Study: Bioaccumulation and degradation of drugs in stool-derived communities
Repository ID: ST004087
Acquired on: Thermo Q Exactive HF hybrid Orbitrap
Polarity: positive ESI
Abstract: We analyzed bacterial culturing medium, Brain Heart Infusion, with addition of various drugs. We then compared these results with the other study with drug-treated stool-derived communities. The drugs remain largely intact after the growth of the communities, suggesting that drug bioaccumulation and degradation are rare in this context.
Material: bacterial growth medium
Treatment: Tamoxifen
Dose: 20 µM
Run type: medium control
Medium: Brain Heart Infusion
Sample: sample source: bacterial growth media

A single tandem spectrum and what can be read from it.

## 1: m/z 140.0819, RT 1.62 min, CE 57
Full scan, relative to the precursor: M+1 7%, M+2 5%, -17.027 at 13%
(54.947 10); (57.045 4); (57.935 16); (70.942 10); (71.061 3); (80.050 4); (81.058 8); (88.953 4); (98.072 100) "C4H8N3+"; (111.969 11); (116.972 20); (122.071 41) "C6H8N3+"; (129.979 9); (140.082 92) "precursor"
Call: C6H10N3O+; most likely C6H9N3O as [M+H]+. No structure assigned.
